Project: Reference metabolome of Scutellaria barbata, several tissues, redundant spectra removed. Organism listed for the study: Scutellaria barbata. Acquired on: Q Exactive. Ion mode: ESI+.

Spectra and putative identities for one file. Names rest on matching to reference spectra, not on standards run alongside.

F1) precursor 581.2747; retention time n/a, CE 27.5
peak_mz 581.2740; i 363; annotation C33H41O9+ (precursor) / peak_mz 563.2647; i 115; annotation C33H39O8+ (loss of H2O) / peak_mz 293.2111; i 159; annotation C18H29O3+ / peak_mz 271.0598; i 999; annotation C15H11O5+ / peak_mz 270.0516; i 103 / peak_mz 269.0443; i 459; annotation C15H9O5+ / peak_mz 267.0644; i 62 / peak_mz 241.0492; i 208; annotation C14H9O4+ / peak_mz 151.1117; i 160; annotation C10H15O+ / peak_mz 139.1117; i 79; annotation C9H15O+ / peak_mz 139.0027; i 43 / peak_mz 131.0494; i 64; annotation C9H7O+ / peak_mz 123.0076; i 55 / peak_mz 109.1011; i 57; annotation C8H13+ / peak_mz 105.0338; i 50; annotation C7H5O+ / peak_mz 103.0548; i 39 / peak_mz 95.0861; i 54; annotation C7H11+ / peak_mz 95.0496; i 68; annotation C6H7O+ / peak_mz 91.0548; i 33 / peak_mz 69.0708; i 38 / peak_mz 67.0550; i 97; annotation C5H7+ / peak_mz 55.0551; i 62; annotation C4H7+
Result: Tentative composition C33H41O9+.

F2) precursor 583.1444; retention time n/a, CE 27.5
peak_mz 302.0735; i 32 / peak_mz 301.0703; i 999; annotation C16H13O6+ / peak_mz 286.0468; i 215; annotation C15H10O6+• / peak_mz 265.0701; i 39 / peak_mz 258.0518; i 20 / peak_mz 186.0159; i 32 / peak_mz 183.0288; i 66; annotation C8H7O5+ / peak_mz 168.0053; i 69 / peak_mz 139.0389; i 42; annotation C7H7O3+ / peak_mz 121.0286; i 397; annotation C7H5O2+ / peak_mz 105.0702; i 21 / peak_mz 91.0547; i 31 / peak_mz 81.0341; i 26
Result: Composition C29H27O13+; not identified further.

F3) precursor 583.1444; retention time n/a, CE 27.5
peak_mz 295.0811; i 27 / peak_mz 272.0633; i 34 / peak_mz 271.0598; i 999; annotation C15H11O5+ / peak_mz 169.0497; i 37 / peak_mz 153.0181; i 48; annotation C7H5O4+ / peak_mz 151.0390; i 449; annotation C8H7O3+ / peak_mz 119.0495; i 21 / peak_mz 97.0288; i 22 / peak_mz 81.0341; i 26
Result: Tentative composition C29H27O13+.

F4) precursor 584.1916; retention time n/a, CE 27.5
peak_mz 584.1982; i 62; annotation C33H30NO9+ (precursor) / peak_mz 552.1653; i 152; annotation C32H26NO8+ (loss of CH4O) / peak_mz 521.1403; i 47 / peak_mz 520.1390; i 999; annotation C31H22NO7+ (loss of C2H8O2) / peak_mz 454.1136; i 30 / peak_mz 434.0868; i 125; annotation C23H16NO8+ / peak_mz 416.0763; i 232; annotation C23H14NO7+ / peak_mz 332.0915; i 44; annotation C20H14NO4+ / peak_mz 330.0242; i 77; annotation C15H8NO8+ / peak_mz 312.0137; i 75 / peak_mz 286.0352; i 32 / peak_mz 271.0838; i 29 / peak_mz 244.0240; i 58 / peak_mz 228.0290; i 114 / peak_mz 216.0287; i 38 / peak_mz 202.0137; i 27 / peak_mz 192.0291; i 57; annotation C9H6NO4+ / peak_mz 174.0191; i 27 / peak_mz 167.0211; i 25 / peak_mz 131.0492; i 320; annotation C9H7O+ / peak_mz 124.0394; i 60; annotation C6H6NO2+ / peak_mz 103.0547; i 144; annotation C8H7+
Result: Likely formula C33H29NO9 ([M+H]+, ion C33H30NO9+).

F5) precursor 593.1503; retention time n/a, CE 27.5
peak_mz 346.0996; i 37 / peak_mz 345.0968; i 999; annotation C18H17O7+ / peak_mz 330.0733; i 146; annotation C17H14O7+• / peak_mz 312.0627; i 197; annotation C17H12O6+• / peak_mz 309.0351; i 21 / peak_mz 307.0211; i 336 / peak_mz 297.0405; i 22 / peak_mz 284.0678; i 224; annotation C16H12O5+• / peak_mz 269.0441; i 41; annotation C15H9O5+ / peak_mz 219.0287; i 26 / peak_mz 151.0390; i 23 / peak_mz 149.0598; i 24 / peak_mz 148.0519; i 55 / peak_mz 108.0210; i 25
Result: Likely formula C27H28O15 ([M+H]+, ion C27H29O15+).
Candidates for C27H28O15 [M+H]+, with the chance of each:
COc1cc(OC)c(-c2coc3cc(OC4OC(COC(=O)CC(=O)O)C(O)C(O)C4O)cc(O)c3c2=O)cc1OC (in silico): 0.15
other: 0.85

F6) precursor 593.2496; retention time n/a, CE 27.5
peak_mz 593.2491; i 228; annotation C32H37N2O9+ (precursor) / peak_mz 576.2413; i 41 / peak_mz 575.2388; i 696; annotation C32H35N2O8+ (loss of H2O) / peak_mz 452.2054; i 63 / peak_mz 329.1755; i 34 / peak_mz 311.1639; i 50; annotation C20H23O3+ / peak_mz 251.1434; i 34 / peak_mz 223.1481; i 39 / peak_mz 209.1324; i 36 / peak_mz 171.1166; i 29 / peak_mz 157.1013; i 35 / peak_mz 143.0857; i 30 / peak_mz 138.0552; i 46; annotation C7H8NO2+ / peak_mz 135.0806; i 40; annotation C9H11O+ / peak_mz 124.0395; i 999; annotation C6H6NO2+ / peak_mz 119.0856; i 34 / peak_mz 106.0291; i 699; annotation C6H4NO+ / peak_mz 105.0703; i 33 / peak_mz 96.0449; i 87; annotation C5H6NO+ / peak_mz 91.0548; i 30 / peak_mz 80.0501; i 44; annotation C5H6N+ / peak_mz 78.0345; i 279; annotation C5H4N+
Result: Likely formula C32H36N2O9 ([M+H]+, ion C32H37N2O9+).

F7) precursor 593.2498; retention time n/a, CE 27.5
peak_mz 471.2204; i 23 / peak_mz 470.2171; i 545; annotation C26H32NO7+ / peak_mz 434.1971; i 25 / peak_mz 318.1338; i 21 / peak_mz 289.0520; i 23 / peak_mz 223.1478; i 36 / peak_mz 171.1163; i 34 / peak_mz 157.1008; i 28 / peak_mz 138.0549; i 41; annotation C7H8NO2+ / peak_mz 124.0395; i 999; annotation C6H6NO2+ / peak_mz 119.0857; i 29 / peak_mz 107.0862; i 31 / peak_mz 106.0291; i 376; annotation C6H4NO+ / peak_mz 105.0703; i 21 / peak_mz 96.0449; i 67; annotation C5H6NO+ / peak_mz 80.0502; i 45; annotation C5H6N+ / peak_mz 78.0345; i 117; annotation C5H4N+
Result: Likely formula C32H36N2O9 ([M+H]+, ion C32H37N2O9+).

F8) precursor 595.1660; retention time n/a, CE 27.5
peak_mz 559.1436; i 217; annotation C27H27O13+ (loss of 2 H2O) / peak_mz 541.1343; i 332; annotation C27H25O12+ (loss of 3 H2O) / peak_mz 523.1226; i 240; annotation C27H23O11+ (loss of H8O4) / peak_mz 511.1238; i 236; annotation C26H23O11+ (loss of CH8O4) / peak_mz 481.1135; i 310; annotation C25H21O10+ / peak_mz 457.1131; i 862; annotation C23H21O10+ / peak_mz 439.1018; i 312 / peak_mz 427.1033; i 395; annotation C22H19O9+ / peak_mz 421.0928; i 253 / peak_mz 409.0916; i 488 / peak_mz 403.0819; i 273 / peak_mz 391.0807; i 350 / peak_mz 379.0807; i 590 / peak_mz 355.0808; i 240; annotation C19H15O7+ / peak_mz 351.0862; i 324; annotation C20H15O6+ / peak_mz 349.0701; i 383 / peak_mz 337.0702; i 632; annotation C19H13O6+ / peak_mz 325.0705; i 999; annotation C18H13O6+ / peak_mz 321.0758; i 289; annotation C19H13O5+ / peak_mz 307.0600; i 516; annotation C18H11O5+ / peak_mz 295.0598; i 909; annotation C17H11O5+ / peak_mz 121.0286; i 373; annotation C7H5O2+
Result: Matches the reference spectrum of Vicenin 2. Formula C27H30O15, ion [M+H]+, structure O=c1cc(-c2ccc(O)cc2)oc2c(C3OC(CO)C(O)C(O)C3O)c(O)c(C3OC(CO)C(O)C(O)C3O)c(O)c12. The isomer 5,7-dihydroxy-3-(4-hydroxyphenyl)-6,8-bis[3,4,5-trihydroxy-6-(hydroxymethyl)oxan-2-yl]chromen-4-one (O=c1c(-c2ccc(O)cc2)coc2c(C3OC(CO)C(O)C(O)C3O)c(O)c(C3OC(CO)C(O)C(O)C3O)c(O)c12) fits about as well.

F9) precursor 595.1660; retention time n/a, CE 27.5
peak_mz 463.1234; i 48; annotation C22H23O11+ / peak_mz 433.1126; i 67; annotation C21H21O10+ / peak_mz 302.0737; i 32 / peak_mz 301.0704; i 999; annotation C16H13O6+ / peak_mz 286.0469; i 215; annotation C15H10O6+• / peak_mz 207.0651; i 96; annotation C11H11O4+ / peak_mz 186.0159; i 28 / peak_mz 183.0288; i 65; annotation C8H7O5+ / peak_mz 175.0388; i 50; annotation C10H7O3+ / peak_mz 168.0053; i 47 / peak_mz 147.0440; i 29 / peak_mz 119.0493; i 36 / peak_mz 91.0548; i 26
Result: Composition C27H31O15+; not identified further.

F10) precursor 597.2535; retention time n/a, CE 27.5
peak_mz 349.2011; i 142; annotation C20H29O5+ / peak_mz 331.1902; i 420; annotation C20H27O4+ / peak_mz 313.1795; i 999; annotation C20H25O3+ / peak_mz 245.1168; i 132; annotation C15H17O3+ / peak_mz 243.1015; i 227; annotation C15H15O3+ / peak_mz 235.0955; i 84 / peak_mz 231.1014; i 172; annotation C14H15O3+ / peak_mz 229.0857; i 298; annotation C14H13O3+ / peak_mz 217.0858; i 843; annotation C13H13O3+ / peak_mz 215.1064; i 151; annotation C14H15O2+ / peak_mz 203.1065; i 107; annotation C13H15O2+ / peak_mz 203.0700; i 150; annotation C12H11O3+ / peak_mz 201.0907; i 83; annotation C13H13O2+ / peak_mz 189.0907; i 92; annotation C12H13O2+ / peak_mz 189.0545; i 112; annotation C11H9O3+ / peak_mz 177.0546; i 211; annotation C10H9O3+ / peak_mz 147.0440; i 161; annotation C9H7O2+ / peak_mz 85.0291; i 81; annotation C4H5O2+ / peak_mz 83.0862; i 139; annotation C6H11+ / peak_mz 81.0340; i 86; annotation C5H5O+ / peak_mz 69.0342; i 120; annotation C4H5O+ / peak_mz 55.0550; i 129; annotation C4H7+
Result: Likely formula C29H40O13 ([M+H]+, ion C29H41O13+).

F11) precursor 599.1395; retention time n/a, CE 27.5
peak_mz 288.0582; i 33 / peak_mz 287.0546; i 999; annotation C15H11O6+ / peak_mz 153.0181; i 62; annotation C7H5O4+ / peak_mz 151.0390; i 130; annotation C8H7O3+ / peak_mz 135.0443; i 22 / peak_mz 121.0286; i 75; annotation C7H5O2+ / peak_mz 87.0448; i 26
Result: Composition C29H27O14+; not identified further.

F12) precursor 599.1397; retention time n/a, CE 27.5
peak_mz 295.0813; i 33 / peak_mz 288.0580; i 29 / peak_mz 287.0547; i 999; annotation C15H11O6+ / peak_mz 169.0495; i 43; annotation C8H9O4+ / peak_mz 153.0182; i 46; annotation C7H5O4+ / peak_mz 151.0390; i 424; annotation C8H7O3+ / peak_mz 81.0342; i 26
Result: Composition C29H27O14+; not identified further.

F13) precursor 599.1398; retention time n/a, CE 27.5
peak_mz 288.0579; i 31 / peak_mz 287.0548; i 999; annotation C15H11O6+ / peak_mz 269.0439; i 27 / peak_mz 169.0134; i 23 / peak_mz 151.0390; i 133; annotation C8H7O3+ / peak_mz 123.0079; i 45 / peak_mz 119.0493; i 33
Result: Composition C29H27O14+; not identified further.

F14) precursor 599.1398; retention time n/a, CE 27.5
peak_mz 288.0579; i 31 / peak_mz 287.0548; i 999; annotation C15H11O6+ / peak_mz 269.0439; i 27 / peak_mz 169.0134; i 23 / peak_mz 151.0390; i 133; annotation C8H7O3+ / peak_mz 123.0079; i 45 / peak_mz 119.0493; i 33
Result: Composition C29H27O14+; not identified further.

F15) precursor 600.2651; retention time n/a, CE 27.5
peak_mz 250.1152; i 27 / peak_mz 249.1120; i 999; annotation C14H17O4+ / peak_mz 231.1009; i 28 / peak_mz 204.0784; i 51 / peak_mz 189.0910; i 38 / peak_mz 187.0755; i 76; annotation C12H11O2+ / peak_mz 170.0728; i 23 / peak_mz 167.0701; i 25 / peak_mz 161.0960; i 29 / peak_mz 159.0805; i 110; annotation C11H11O+ / peak_mz 157.0648; i 25 / peak_mz 144.0565; i 29 / peak_mz 131.0856; i 66; annotation C10H11+ / peak_mz 129.0700; i 47; annotation C10H9+ / peak_mz 107.0496; i 28 / peak_mz 85.0289; i 22
Result: Likely formula C28H38O13 ([M+NH4]+, ion C28H42NO13+).
Candidates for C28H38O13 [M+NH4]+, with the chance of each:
Lyoniresinol 9'-glucoside, COc1cc(C2c3c(cc(OC)c(O)c3OC)CC(CO)C2COC2OC(CO)C(O)C(O)C2O)cc(OC)c1O: 0.26
Lyoniresinol 9-glucoside, COc1cc(C2c3c(cc(OC)c(O)c3OC)CC(COC3OC(CO)C(O)C(O)C3O)C2CO)cc(OC)c1O: 0.07
other: 0.67

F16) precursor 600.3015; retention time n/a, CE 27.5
peak_mz 317.2108; i 999; annotation C20H29O3+ / peak_mz 299.2004; i 571; annotation C20H27O2+ / peak_mz 281.1899; i 165; annotation C20H25O+ / peak_mz 253.1946; i 152; annotation C19H25+ / peak_mz 213.0391; i 231; annotation C9H9O6+ / peak_mz 159.1168; i 200; annotation C12H15+ / peak_mz 145.1012; i 169; annotation C11H13+ / peak_mz 133.1012; i 268; annotation C10H13+ / peak_mz 127.0391; i 525; annotation C6H7O3+ / peak_mz 126.0107; i 249 / peak_mz 119.0857; i 869; annotation C9H11+ / peak_mz 109.0287; i 303; annotation C6H5O2+ / peak_mz 105.0703; i 233; annotation C8H9+ / peak_mz 105.0186; i 164; annotation C3H5O4+ / peak_mz 97.0289; i 513; annotation C5H5O2+ / peak_mz 95.0861; i 235; annotation C7H11+ / peak_mz 93.0704; i 154; annotation C7H9+ / peak_mz 87.0083; i 180; annotation C3H3O3+ / peak_mz 85.0290; i 360; annotation C4H5O2+ / peak_mz 81.0705; i 152; annotation C6H9+ / peak_mz 81.0342; i 195; annotation C5H5O+ / peak_mz 69.0342; i 169; annotation C4H5O+
Result: Likely formula C29H42O12 ([M+NH4]+, ion C29H46NO12+).

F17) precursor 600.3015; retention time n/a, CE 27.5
peak_mz 317.2108; i 999; annotation C20H29O3+ / peak_mz 299.2004; i 571; annotation C20H27O2+ / peak_mz 281.1899; i 165; annotation C20H25O+ / peak_mz 253.1946; i 152; annotation C19H25+ / peak_mz 213.0391; i 231; annotation C9H9O6+ / peak_mz 159.1168; i 200; annotation C12H15+ / peak_mz 145.1012; i 169; annotation C11H13+ / peak_mz 133.1012; i 268; annotation C10H13+ / peak_mz 127.0391; i 525; annotation C6H7O3+ / peak_mz 126.0107; i 249 / peak_mz 119.0857; i 869; annotation C9H11+ / peak_mz 109.0287; i 303; annotation C6H5O2+ / peak_mz 105.0703; i 233; annotation C8H9+ / peak_mz 105.0186; i 164; annotation C3H5O4+ / peak_mz 97.0289; i 513; annotation C5H5O2+ / peak_mz 95.0861; i 235; annotation C7H11+ / peak_mz 93.0704; i 154; annotation C7H9+ / peak_mz 87.0083; i 180; annotation C3H3O3+ / peak_mz 85.0290; i 360; annotation C4H5O2+ / peak_mz 81.0705; i 152; annotation C6H9+ / peak_mz 81.0342; i 195; annotation C5H5O+ / peak_mz 69.0342; i 169; annotation C4H5O+
Result: Likely formula C29H42O12 ([M+NH4]+, ion C29H46NO12+).

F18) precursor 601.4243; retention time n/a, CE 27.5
peak_mz 601.4220; i 429; annotation C40H57O4+ (precursor) / peak_mz 221.1537; i 999; annotation C14H21O2+ / peak_mz 203.1429; i 172; annotation C14H19O+ / peak_mz 171.1168; i 141; annotation C13H15+ / peak_mz 165.0912; i 490; annotation C10H13O2+ / peak_mz 159.1173; i 192; annotation C12H15+ / peak_mz 157.1015; i 192; annotation C12H13+ / peak_mz 147.0802; i 256; annotation C10H11O+ / peak_mz 145.1012; i 308; annotation C11H13+ / peak_mz 143.0855; i 130; annotation C11H11+ / peak_mz 133.1010; i 226; annotation C10H13+ / peak_mz 131.0857; i 257; annotation C10H11+ / peak_mz 123.0806; i 152; annotation C8H11O+ / peak_mz 121.1014; i 209; annotation C9H13+ / peak_mz 119.0857; i 446; annotation C9H11+ / peak_mz 107.0859; i 174; annotation C8H11+ / peak_mz 105.0702; i 414; annotation C8H9+ / peak_mz 95.0861; i 172; annotation C7H11+ / peak_mz 93.0704; i 376; annotation C7H9+ / peak_mz 91.0548; i 196; annotation C7H7+ / peak_mz 81.0707; i 192; annotation C6H9+ / peak_mz 67.0550; i 144; annotation C5H7+
Result: Composition C40H57O4+; not identified further.

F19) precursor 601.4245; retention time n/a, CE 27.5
peak_mz 601.4249; i 316; annotation C40H57O4+ (precursor) / peak_mz 221.1534; i 999; annotation C14H21O2+ / peak_mz 203.1428; i 171; annotation C14H19O+ / peak_mz 171.1167; i 136; annotation C13H15+ / peak_mz 165.0910; i 459; annotation C10H13O2+ / peak_mz 159.1167; i 174; annotation C12H15+ / peak_mz 157.1012; i 166; annotation C12H13+ / peak_mz 151.0754; i 144; annotation C9H11O2+ / peak_mz 147.0803; i 241; annotation C10H11O+ / peak_mz 145.1011; i 281; annotation C11H13+ / peak_mz 143.0856; i 144; annotation C11H11+ / peak_mz 137.0960; i 137; annotation C9H13O+ / peak_mz 133.1012; i 209; annotation C10H13+ / peak_mz 131.0856; i 157; annotation C10H11+ / peak_mz 121.1013; i 235; annotation C9H13+ / peak_mz 119.0858; i 420; annotation C9H11+ / peak_mz 107.0858; i 191; annotation C8H11+ / peak_mz 105.0702; i 352; annotation C8H9+ / peak_mz 95.0860; i 192; annotation C7H11+ / peak_mz 93.0703; i 370; annotation C7H9+ / peak_mz 91.0547; i 196; annotation C7H7+ / peak_mz 81.0705; i 203; annotation C6H9+
Result: Composition C40H57O4+; not identified further.

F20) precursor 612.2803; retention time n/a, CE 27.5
peak_mz 612.2796; i 93; annotation C33H42NO10+ (precursor) / peak_mz 436.2127; i 26 / peak_mz 313.1798; i 81; annotation C20H25O3+ / peak_mz 295.1696; i 57; annotation C20H23O2+ / peak_mz 187.1480; i 36 / peak_mz 183.1169; i 25 / peak_mz 157.1007; i 26 / peak_mz 145.1013; i 42; annotation C11H13+ / peak_mz 133.1015; i 31 / peak_mz 131.0857; i 26 / peak_mz 124.0395; i 999; annotation C6H6NO2+ / peak_mz 119.0858; i 46; annotation C9H11+ / peak_mz 107.0859; i 25 / peak_mz 106.0292; i 122; annotation C6H4NO+ / peak_mz 105.0704; i 78; annotation C8H9+ / peak_mz 96.0449; i 45; annotation C5H6NO+ / peak_mz 93.0705; i 30 / peak_mz 91.0540; i 25 / peak_mz 81.0706; i 30 / peak_mz 80.0502; i 49; annotation C5H6N+ / peak_mz 79.0549; i 27 / peak_mz 78.0345; i 48; annotation C5H4N+
Result: Composition C33H42NO10+; not identified further.

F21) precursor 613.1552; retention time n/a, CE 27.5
peak_mz 325.0914; i 28 / peak_mz 272.0634; i 27 / peak_mz 271.0599; i 999; annotation C15H11O5+ / peak_mz 199.0599; i 22 / peak_mz 181.0495; i 480; annotation C9H9O4+ / peak_mz 171.0653; i 25 / peak_mz 153.0182; i 41; annotation C7H5O4+ / peak_mz 140.0467; i 24 / peak_mz 85.0290; i 24 / peak_mz 81.0341; i 26 / peak_mz 65.0394; i 25
Result: Tentative composition C30H29O14+.

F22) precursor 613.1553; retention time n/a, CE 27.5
peak_mz 302.0740; i 34 / peak_mz 301.0705; i 999; annotation C16H13O6+ / peak_mz 295.0811; i 41; annotation C14H15O7+ / peak_mz 286.0471; i 252; annotation C15H10O6+• / peak_mz 258.0525; i 20 / peak_mz 186.0161; i 33 / peak_mz 183.0288; i 74; annotation C8H7O5+ / peak_mz 169.0496; i 34 / peak_mz 168.0054; i 74 / peak_mz 151.0391; i 594; annotation C8H7O3+ / peak_mz 111.0445; i 20 / peak_mz 81.0342; i 29
Result: Composition C30H29O14+; not identified further.

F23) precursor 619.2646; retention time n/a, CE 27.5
peak_mz 496.2325; i 119; annotation C28H34NO7+ / peak_mz 124.0394; i 999; annotation C6H6NO2+ / peak_mz 119.0856; i 23 / peak_mz 96.0448; i 34 / peak_mz 80.0501; i 48; annotation C5H6N+
Result: Likely formula C34H38N2O9 ([M+H]+, ion C34H39N2O9+).
Candidates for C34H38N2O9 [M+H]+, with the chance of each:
CC(=O)OC1C(OC(=O)c2cccnc2)C2(C)C(C)=CCC(OC(=O)c3cccnc3)C2C2(C)CCC3(COC(=O)C3)OC12C: 0.08
6-O-Nicotinoyl-7-O-acetylscutebarbatine G, (rel), CC(=O)OC1C(OC(=O)c2cccnc2)C2(C)C(C)=CCCC2C2(C)C(OC(=O)c3cccnc3)CC3(COC(=O)C3)OC12C: 0.07
CC(=O)OC(CC1=CC(=O)OC1)C1(C)C2CCC=C(C)C2(C)C(OC(=O)c2cccnc2)C(OC(=O)c2cccnc2)C1(C)O: 0.05
other: 0.80

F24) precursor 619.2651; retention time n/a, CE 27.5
peak_mz 619.2644; i 491; annotation C34H39N2O9+ (precursor) / peak_mz 496.2327; i 194; annotation C28H34NO7+ / peak_mz 313.1796; i 64; annotation C20H25O3+ / peak_mz 235.1480; i 42; annotation C18H19+ / peak_mz 220.1248; i 31 / peak_mz 197.1324; i 52; annotation C15H17+ / peak_mz 183.1168; i 29 / peak_mz 173.1324; i 26 / peak_mz 171.1168; i 36 / peak_mz 169.1010; i 30 / peak_mz 159.1169; i 29 / peak_mz 157.1011; i 34 / peak_mz 145.1010; i 26 / peak_mz 131.0857; i 26 / peak_mz 124.0394; i 999; annotation C6H6NO2+ / peak_mz 119.0857; i 92; annotation C9H11+ / peak_mz 106.0291; i 318; annotation C6H4NO+ / peak_mz 96.0449; i 70; annotation C5H6NO+ / peak_mz 91.0547; i 24 / peak_mz 80.0501; i 67; annotation C5H6N+ / peak_mz 78.0345; i 147; annotation C5H4N+ / peak_mz 67.0550; i 23
Result: Likely formula C34H38N2O9 ([M+H]+, ion C34H39N2O9+).
Candidates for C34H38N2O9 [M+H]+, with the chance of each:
CC(=O)OC1C(OC(=O)c2cccnc2)C2(C)C(C)=CCC(OC(=O)c3cccnc3)C2C2(C)CCC3(COC(=O)C3)OC12C: 0.08
6-O-Nicotinoyl-7-O-acetylscutebarbatine G, (rel), CC(=O)OC1C(OC(=O)c2cccnc2)C2(C)C(C)=CCCC2C2(C)C(OC(=O)c3cccnc3)CC3(COC(=O)C3)OC12C: 0.07
CC(=O)OC(CC1=CC(=O)OC1)C1(C)C2CCC=C(C)C2(C)C(OC(=O)c2cccnc2)C(OC(=O)c2cccnc2)C1(C)O: 0.05
other: 0.80

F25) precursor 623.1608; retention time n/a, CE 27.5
peak_mz 376.1107; i 38 / peak_mz 375.1071; i 999; annotation C19H19O8+ / peak_mz 360.0836; i 98 / peak_mz 359.0759; i 93; annotation C18H15O8+ / peak_mz 342.0732; i 166; annotation C18H14O7+• / peak_mz 326.0414; i 22 / peak_mz 314.0781; i 231; annotation C17H14O6+• / peak_mz 178.0624; i 92 / peak_mz 163.0752; i 21
Result: Likely formula C28H30O16 ([M+H]+, ion C28H31O16+).
Candidates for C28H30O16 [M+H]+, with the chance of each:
COc1cc(-c2cc(=O)c3c(OC4OC(COC(=O)CC(=O)O)C(O)C(O)C4O)c(OC)c(OC)cc3o2)cc(OC)c1O (in silico): 0.08
COc1cc(-c2cc(=O)c3c(O)c(OC)c(OC4OC(COC(=O)CC(=O)O)C(O)C(O)C4O)cc3o2)cc(OC)c1OC (in silico): 0.03
other: 0.89
